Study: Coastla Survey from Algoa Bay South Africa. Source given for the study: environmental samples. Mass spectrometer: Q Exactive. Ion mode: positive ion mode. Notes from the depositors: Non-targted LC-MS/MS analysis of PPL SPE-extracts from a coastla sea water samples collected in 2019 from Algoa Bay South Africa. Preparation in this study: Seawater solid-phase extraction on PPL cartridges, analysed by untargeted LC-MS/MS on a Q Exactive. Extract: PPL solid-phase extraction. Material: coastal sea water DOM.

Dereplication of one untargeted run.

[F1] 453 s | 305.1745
119.0857 20 C9H11+
157.1010 23 C12H13+
161.0961 19 C11H13O+
171.1167 22 C13H15+
185.0960 21 C13H13O+
199.1117 23 C14H15O+
199.1481 18 C15H19+
203.1063 19 C13H15O2+
213.1270 20 C15H17O+ (loss of C3H8O3)
227.1069 28 C15H15O2+ (loss of C3H10O2)
227.1427 30 C16H19O+ (loss of C2H6O3)
241.1585 23 C17H21O+ (loss of CH2O2 + H2O)
245.1176 30 C15H17O3+ (loss of C3H8O)
245.1539 37 C16H21O2+ (loss of C2H4O2)
259.1333 23 C16H19O3+ (loss of C2H6O)
259.1696 36 C17H23O2+ (loss of CH2O2)
269.1538 20 C18H21O2+ (loss of 2 H2O)
273.1134 19
273.1490 26 C17H21O3+ (loss of CH4O)
287.1285 33
287.1644 57 C18H23O3+ (loss of H2O)
305.1746 100 C18H25O4+ precursor
ID: Ion formula C18H25O4+; adduct and structure open. Estimated probability 1.00.

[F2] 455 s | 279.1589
107.0858 27 C8H11+
119.0856 33 C9H11+
131.0856 28 C10H11+
145.1012 39 C11H13+
159.1168 50 C12H15+
173.0961 33 C12H13O+
173.1325 44 C13H17+
177.0909 29 C11H13O2+
187.1117 39 C13H15O+ (loss of C3H8O3)
201.0908 35 C13H13O2+ (loss of C3H10O2)
201.1273 64 C14H17O+ (loss of C2H6O3)
205.1222 38 C13H17O2+ (loss of C3H6O2)
215.1428 29 C15H19O+ (loss of CH2O2 + H2O)
219.1022 32 C13H15O3+ (loss of C3H8O)
219.1377 77 C14H19O2+ (loss of C2H4O2)
229.1221 36 C15H17O2+ (loss of CH6O2)
233.1534 51 C15H21O2+ (loss of CH2O2)
243.1377 29 C16H19O2+ (loss of 2 H2O)
247.1331 63 C15H19O3+ (loss of CH4O)
261.1128 29
261.1487 74 C16H21O3+ (loss of H2O)
279.1590 100 C16H23O4+ precursor
ID: C16H23O4+; most likely C16H22O4 as [M+H]+. No structure assigned. Estimated probability 0.89.

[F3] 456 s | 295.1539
105.0702 39 C8H9+
107.0858 38 C8H11+
119.0856 43 C9H11+
123.0805 37 C8H11O+
133.1012 57
147.1168 40 C11H15+
157.1011 47 C12H13+
161.0961 51 C11H13O+
171.1167 47 C13H15+
175.1117 65 C12H15O+
189.1273 57 C13H17O+
203.1062 62 C13H15O2+ (loss of C3H8O3)
217.1224 100 C14H17O2+ (loss of C2H6O3)
231.1380 40 C15H19O2+ (loss of CH2O2 + H2O)
235.1325 81 C14H19O3+ (loss of C2H4O2)
245.1172 51 C15H17O3+ (loss of CH6O2)
245.1536 45
249.1481 46 C15H21O3+ (loss of CH2O2)
263.1277 68 C15H19O4+ (loss of CH4O)
277.1435 63 C16H21O4+ (loss of H2O)
277.1796 48
295.1531 67 C16H23O5+ precursor
ID: C16H23O5+; most likely C16H22O5 as [M+H]+. No structure assigned. Estimated probability 0.85.

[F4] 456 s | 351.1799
81.0705 34 C6H9+
95.0860 43 C7H11+
107.0859 42 C8H11+
119.0857 42 C9H11+
121.1014 36
123.0807 33 C8H11O+
135.0804 34
145.0859 34 C7H13O3+
151.0754 34 C9H11O2+
161.0959 35 C11H13O+
227.1431 33 C16H19O+
245.1535 33 C16H21O2+
255.1382 34 C17H19O2+ (loss of C2H8O4)
273.1483 57 C17H21O3+ (loss of C2H6O3)
287.1640 40 C18H23O3+ (loss of CH2O2 + H2O)
301.1431 36 C18H21O4+ (loss of CH6O2)
305.1745 60 C18H25O4+ (loss of CH2O2)
315.1584 39 C19H23O4+ (loss of 2 H2O)
315.1954 42
333.1690 59 C19H25O5+ (loss of H2O)
333.2058 36
351.1783 100 C19H27O6+ precursor
ID: C19H27O6+; most likely C19H26O6 as [M+H]+. No structure assigned. Estimated probability 0.88.

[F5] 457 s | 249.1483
105.0702 15 C8H9+
107.0858 12 C8H11+
119.0857 16 C9H11+
133.1012 16
143.0855 13 C11H11+
145.1011 15 C11H13+
147.0804 15 C10H11O+
147.1168 13 C11H15+
157.1012 14 C12H13+ (loss of C3H8O3)
161.0960 19 C11H13O+ (loss of C4H8O2)
161.1324 14 C12H17+ (loss of C3H4O3)
171.1167 15 C13H15+ (loss of C2H6O3)
175.0755 12 C11H11O2+ (loss of C4H10O)
175.1115 22 C12H15O+ (loss of C3H6O2)
185.1324 18 C14H17+ (loss of CH2O2 + H2O)
189.0905 19 C12H13O2+ (loss of C3H8O)
189.1272 32 C13H17O+ (loss of C2H4O2)
203.1070 13 C13H15O2+ (loss of C2H6O)
203.1430 36 C14H19O+ (loss of CH2O2)
231.1018 17
231.1377 50 C15H19O2+ (loss of H2O)
249.1481 100 C15H21O3+ precursor
ID: Ion formula C15H21O3+; adduct and structure open. Class: Prenol lipids. Estimated probability 1.00.
